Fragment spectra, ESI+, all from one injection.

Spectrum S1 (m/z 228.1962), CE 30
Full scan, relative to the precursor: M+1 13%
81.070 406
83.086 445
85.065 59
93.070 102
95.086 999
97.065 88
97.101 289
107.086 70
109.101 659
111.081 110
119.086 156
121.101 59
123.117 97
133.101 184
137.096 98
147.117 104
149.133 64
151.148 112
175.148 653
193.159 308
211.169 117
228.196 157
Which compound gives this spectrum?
Fragments: 109.101 C8H13+, 95.086 C7H11+. Ion formula C13H26NO2+; adduct and structure open. Likely class: Fatty Acyls. (p = 1.00). It comes off at 3.0 min.

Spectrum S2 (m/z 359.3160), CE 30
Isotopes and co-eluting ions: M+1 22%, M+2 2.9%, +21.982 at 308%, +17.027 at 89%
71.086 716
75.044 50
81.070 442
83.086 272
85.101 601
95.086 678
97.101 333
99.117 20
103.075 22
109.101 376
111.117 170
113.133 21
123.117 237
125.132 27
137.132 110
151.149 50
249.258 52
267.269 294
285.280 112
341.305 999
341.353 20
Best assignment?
C21H42O4, [M+H]+: MG 18:0 or an isomer (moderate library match). It comes off at 3.3 min.

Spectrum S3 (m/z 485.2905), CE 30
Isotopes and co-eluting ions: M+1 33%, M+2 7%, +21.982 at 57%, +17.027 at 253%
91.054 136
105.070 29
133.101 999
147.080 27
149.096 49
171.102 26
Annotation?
Characteristic ions: 91.054 benzyl/tropylium. C29H40O6, [M+H]+: CCCc1ccc(C2OC(C(O)CO)C3OC(c4ccc(CCC)cc4)OC(CCC)C3O2)cc1 or an isomer (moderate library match). It comes off at 1.9 min.

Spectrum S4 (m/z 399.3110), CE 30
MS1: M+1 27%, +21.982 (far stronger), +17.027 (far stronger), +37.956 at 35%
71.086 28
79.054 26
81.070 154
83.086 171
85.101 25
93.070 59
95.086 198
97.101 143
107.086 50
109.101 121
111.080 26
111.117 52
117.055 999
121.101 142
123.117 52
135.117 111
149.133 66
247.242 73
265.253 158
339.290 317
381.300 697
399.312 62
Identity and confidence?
Peaks explained: 381.300 C23H41O4+, 339.290 C21H39O3+, 117.055 C5H9O3+. Tentative composition C23H43O5+. It comes off at 3.1 min.

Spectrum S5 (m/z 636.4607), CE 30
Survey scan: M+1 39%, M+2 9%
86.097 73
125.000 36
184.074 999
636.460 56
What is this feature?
Main product ions: 184.074 C5H15NO4P+, 86.097 C5H12N+. Lipid PC 25:0 (C33H66NO8P, [M+H]+); chains and positions are not fixed. (p = 0.98). It comes off at 3.5 min.

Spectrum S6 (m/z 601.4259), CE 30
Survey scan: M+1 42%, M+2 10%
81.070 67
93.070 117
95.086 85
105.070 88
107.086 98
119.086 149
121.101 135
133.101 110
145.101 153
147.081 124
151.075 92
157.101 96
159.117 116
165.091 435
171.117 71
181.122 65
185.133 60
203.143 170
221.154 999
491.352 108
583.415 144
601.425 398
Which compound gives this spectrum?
Main product ions: 583.415 C40H55O3+, 221.154 C14H21O2+, 203.143 C14H19O+, 165.091 C10H13O2+, 145.101 C11H13+, 119.086 C9H11+. Ion formula C40H57O4+; adduct and structure open. (p = 1.00). It comes off at 3.2 min.

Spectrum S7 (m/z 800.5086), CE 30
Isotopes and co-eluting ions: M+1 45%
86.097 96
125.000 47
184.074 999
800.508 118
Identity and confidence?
Fragment formulas: 184.074 C5H15NO4P+, 86.097 C5H12N+. Ion formula C42H75NO11P+; adduct and structure open. (p = 0.94). It comes off at 2.4 min.

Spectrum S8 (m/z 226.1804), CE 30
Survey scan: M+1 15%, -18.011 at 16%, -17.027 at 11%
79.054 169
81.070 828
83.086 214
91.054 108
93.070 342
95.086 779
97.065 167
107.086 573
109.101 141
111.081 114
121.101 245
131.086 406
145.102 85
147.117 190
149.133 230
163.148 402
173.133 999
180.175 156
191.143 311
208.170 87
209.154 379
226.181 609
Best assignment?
Fragments: 173.133 C13H17+, 163.148 C12H19+, 131.086 C10H11+, 107.086 C8H11+, 95.086 C7H11+, 81.070 C6H9+. Level 3: related to the [M+H-H2O]+ ion of Brassylic acid, O=C(O)CCCCCCCCCCCC(=O)O, with +HN -O (-0.9840 Da). Ion formula C13H24NO2+. Most simply O replaced by NH (such as acid to amide), position undetermined. The formula is firmer than the structure. It comes off at 3.0 min.

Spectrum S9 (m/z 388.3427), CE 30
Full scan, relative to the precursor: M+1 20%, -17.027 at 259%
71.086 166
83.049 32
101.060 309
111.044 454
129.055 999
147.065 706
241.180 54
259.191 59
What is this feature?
Fragments: 147.065 C6H11O4+, 129.055 C6H9O3+, 111.044 C6H7O2+. Di(2-ethylhexyl) adipate, CCCCC(CC)COC(=O)CCCCC(=O)OCC(CC)CCCC; C22H42O4, [M+NH4]+. No standard was run. Likely class: Fatty Acyls. (p = 0.93). It comes off at 3.5 min.
Chance of each structure for C22H42O4 [M+NH4]+: Di(2-ethylhexyl) adipate, CCCCC(CC)COC(=O)CCCCC(=O)OCC(CC)CCCC (93%); other (7%)

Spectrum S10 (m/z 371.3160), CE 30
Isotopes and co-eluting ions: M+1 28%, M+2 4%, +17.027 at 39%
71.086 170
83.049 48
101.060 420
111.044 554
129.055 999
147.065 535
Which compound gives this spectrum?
Fragment formulas: 147.065 C6H11O4+, 129.055 C6H9O3+, 111.044 C6H7O2+, 101.060 C5H9O2+. Level 2: Di(2-ethylhexyl) adipate | C22H42O4 | [M+H]+ | CCCCC(CC)COC(=O)CCCCC(=O)OCC(CC)CCCC. It comes off at 3.5 min.

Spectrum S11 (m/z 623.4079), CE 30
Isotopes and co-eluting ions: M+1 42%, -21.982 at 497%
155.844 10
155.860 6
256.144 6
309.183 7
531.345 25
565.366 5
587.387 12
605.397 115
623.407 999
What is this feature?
Fragments: 605.397 C40H54NaO3+, 531.345 C33H48NaO4+. Ion C40H56NaO4+, likely [M+Na]+ of C40H56O4; structure open. (p = 0.98). It comes off at 2.4 min.
Chance of each structure for C40H56O4 [M+Na]+: 9'-cis-neoxanthin, CC(C=C=C1C(C)(C)CC(O)CC1(C)O)=CC=CC(C)=CC=CC=C(C)C=CC=C(C)C=CC12OC1(C)CC(O)CC2(C)C (38%); other (62%)

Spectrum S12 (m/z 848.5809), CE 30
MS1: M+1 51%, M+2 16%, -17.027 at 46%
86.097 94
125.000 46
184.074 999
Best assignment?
Main product ions: 184.074 C5H15NO4P+, 86.097 C5H12N+. Ion C48H83NO9P+, likely [M+H]+ of C48H82NO9P; structure open. Likely class: Glycerophospholipids. (p = 0.94). It comes off at 3.2 min.

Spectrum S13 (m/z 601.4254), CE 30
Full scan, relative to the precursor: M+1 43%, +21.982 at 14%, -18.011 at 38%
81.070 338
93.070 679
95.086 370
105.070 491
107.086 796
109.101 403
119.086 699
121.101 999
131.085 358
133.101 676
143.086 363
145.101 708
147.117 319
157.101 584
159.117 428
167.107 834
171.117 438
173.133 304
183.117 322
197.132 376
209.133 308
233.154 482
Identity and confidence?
Main product ions: 167.107 C10H15O2+, 145.101 C11H13+, 121.101 C9H13+, 119.086 C9H11+, 107.086 C8H11+, 93.070 C7H9+. Ion formula C40H57O4+; adduct and structure open. Likely class: Prenol lipids. (p = 1.00). It comes off at 2.4 min.

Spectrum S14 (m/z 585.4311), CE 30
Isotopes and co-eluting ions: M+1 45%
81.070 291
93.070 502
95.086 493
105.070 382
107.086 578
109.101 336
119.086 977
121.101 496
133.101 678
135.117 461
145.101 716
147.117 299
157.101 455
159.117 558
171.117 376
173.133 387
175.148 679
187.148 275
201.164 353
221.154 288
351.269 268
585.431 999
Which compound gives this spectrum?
Fragments: 175.148 C13H19+, 145.101 C11H13+, 133.101 C10H13+, 119.086 C9H11+. C40H56O3, [M+H]+: Antheraxanthin or an isomer (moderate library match). CC(C=CC=C(C)C=CC1=C(C)CC(O)CC1(C)C)=CC=CC=C(C)C=CC=C(C)C=CC12OC1(C)CC(O)CC2(C)C. It comes off at 3.3 min.

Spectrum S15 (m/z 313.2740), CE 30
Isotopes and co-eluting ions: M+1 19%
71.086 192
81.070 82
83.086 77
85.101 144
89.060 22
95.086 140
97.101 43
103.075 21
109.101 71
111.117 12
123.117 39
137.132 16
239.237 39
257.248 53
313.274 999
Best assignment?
Main product ions: 109.101 C8H13+, 95.086 C7H11+, 85.101 C6H13+, 83.086 C6H11+, 81.070 C6H9+, 71.086 C5H11+. Ion formula C19H37O3+; adduct and structure open. Likely class: Glycerolipids. (p = 1.00). It comes off at 2.6 min.

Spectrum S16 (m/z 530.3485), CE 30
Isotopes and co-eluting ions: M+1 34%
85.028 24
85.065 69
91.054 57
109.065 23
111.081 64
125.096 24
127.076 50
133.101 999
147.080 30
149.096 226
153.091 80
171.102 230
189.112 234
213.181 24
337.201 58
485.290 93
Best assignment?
Ion formula C31H48NO6+; adduct and structure open. (p = 0.97). It comes off at 1.9 min.

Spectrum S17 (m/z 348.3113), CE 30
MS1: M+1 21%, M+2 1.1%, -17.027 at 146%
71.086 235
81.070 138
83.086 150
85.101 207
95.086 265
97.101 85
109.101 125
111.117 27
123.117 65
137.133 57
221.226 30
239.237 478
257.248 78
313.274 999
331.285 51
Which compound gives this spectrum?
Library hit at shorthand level: MG 16:0 | C19H38O4 | [M+NH4]+. Compound class: monoacylglycerol. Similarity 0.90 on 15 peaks. It comes off at 2.6 min.

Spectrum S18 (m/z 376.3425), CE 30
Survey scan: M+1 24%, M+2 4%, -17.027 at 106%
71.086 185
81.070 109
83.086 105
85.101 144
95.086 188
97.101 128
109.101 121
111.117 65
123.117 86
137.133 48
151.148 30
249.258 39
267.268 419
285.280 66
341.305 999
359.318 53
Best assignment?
Assigned ions: 341.305 C21H41O3+, 267.268 C18H35O+. [M+NH4]+ of MG 18:0, C21H42O4; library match, given at the level the spectrum supports. It comes off at 3.3 min.

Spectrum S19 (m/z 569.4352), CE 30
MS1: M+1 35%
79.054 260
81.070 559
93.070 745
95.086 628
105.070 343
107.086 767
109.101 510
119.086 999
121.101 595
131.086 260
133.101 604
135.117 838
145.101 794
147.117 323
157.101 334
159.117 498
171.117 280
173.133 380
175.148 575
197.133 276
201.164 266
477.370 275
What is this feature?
Main product ions: 145.101 C11H13+, 135.117 C10H15+, 119.086 C9H11+, 107.086 C8H11+, 95.086 C7H11+, 93.070 C7H9+. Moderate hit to Zeaxanthin, CC(C=CC=C(C)C=CC1=C(C)CC(O)CC1(C)C)=CC=CC=C(C)C=CC=C(C)C=CC1=C(C)CC(O)CC1(C)C; C40H56O2 as [M+H]+. The formula is firmer than the structure. It comes off at 3.4 min.

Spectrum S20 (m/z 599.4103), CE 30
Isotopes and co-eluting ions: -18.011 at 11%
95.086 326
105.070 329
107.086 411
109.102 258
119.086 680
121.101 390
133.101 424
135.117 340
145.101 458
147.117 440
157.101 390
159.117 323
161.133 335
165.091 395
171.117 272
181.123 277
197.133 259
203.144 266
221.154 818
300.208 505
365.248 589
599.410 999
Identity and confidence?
Unknown. It comes off at 3.1 min.

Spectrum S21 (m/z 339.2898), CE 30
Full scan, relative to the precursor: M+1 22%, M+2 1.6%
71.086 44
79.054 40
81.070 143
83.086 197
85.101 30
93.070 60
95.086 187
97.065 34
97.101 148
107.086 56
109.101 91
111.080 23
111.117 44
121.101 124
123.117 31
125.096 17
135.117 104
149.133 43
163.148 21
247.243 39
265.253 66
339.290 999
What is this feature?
Fragments: 135.117 C10H15+, 121.101 C9H13+, 97.101 C7H13+, 95.086 C7H11+, 83.086 C6H11+, 81.070 C6H9+. Ion formula C21H39O3+; adduct and structure open. Likely class: Glycerolipids. May be an in-source fragment. (p = 1.00). It comes off at 3.2 min.

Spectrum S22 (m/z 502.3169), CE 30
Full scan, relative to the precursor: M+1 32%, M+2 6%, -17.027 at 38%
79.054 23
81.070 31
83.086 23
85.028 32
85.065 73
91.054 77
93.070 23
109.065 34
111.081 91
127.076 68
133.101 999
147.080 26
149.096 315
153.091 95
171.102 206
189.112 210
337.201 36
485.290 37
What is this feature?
Level 3: C29H40O6 | [M+NH4]+ | CCCc1ccc(C2OC(C(O)CO)C3OC(c4ccc(CCC)cc4)OC(CCC)C3O2)cc1 or isomer. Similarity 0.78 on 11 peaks. It comes off at 1.9 min.

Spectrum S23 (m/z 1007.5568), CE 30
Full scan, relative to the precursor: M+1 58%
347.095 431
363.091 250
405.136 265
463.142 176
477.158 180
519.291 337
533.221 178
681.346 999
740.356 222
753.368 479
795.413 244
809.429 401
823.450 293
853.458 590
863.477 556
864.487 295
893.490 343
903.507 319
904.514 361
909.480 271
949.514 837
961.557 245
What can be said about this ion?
Not annotated. It comes off at 3.4 min.

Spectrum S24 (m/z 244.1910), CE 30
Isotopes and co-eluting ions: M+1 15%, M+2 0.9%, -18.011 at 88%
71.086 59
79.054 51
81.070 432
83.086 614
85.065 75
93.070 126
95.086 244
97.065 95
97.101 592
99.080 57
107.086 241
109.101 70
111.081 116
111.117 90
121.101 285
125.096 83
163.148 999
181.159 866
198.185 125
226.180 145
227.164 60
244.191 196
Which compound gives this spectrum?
Fragments: 181.159 C12H21O+, 163.148 C12H19+, 121.101 C9H13+, 97.101 C7H13+, 83.086 C6H11+, 81.070 C6H9+. Ion formula C13H26NO3+; adduct and structure open. (p = 1.00). It comes off at 3.0 min.

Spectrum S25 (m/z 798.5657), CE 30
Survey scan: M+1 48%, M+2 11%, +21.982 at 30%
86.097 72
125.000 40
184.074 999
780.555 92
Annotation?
Assigned ions: 780.555 C44H79NO8P+, 184.074 C5H15NO4P+, 125.000 C2H6O4P+, 86.097 C5H12N+. Lipid PC 36:4;O (C44H80NO9P, [M+H]+); chains and positions are not fixed. (p = 0.98). It comes off at 3.4 min.

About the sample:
Sample origin: Arabidopsis thaliana
MS platform: Thermo Q Exactive HF hybrid Orbitrap
Method: lipidomics, CSH C18, positive mode
Material: plant tissue
Title: Arabidopsis Nit1 knockout metabolomics
Accession: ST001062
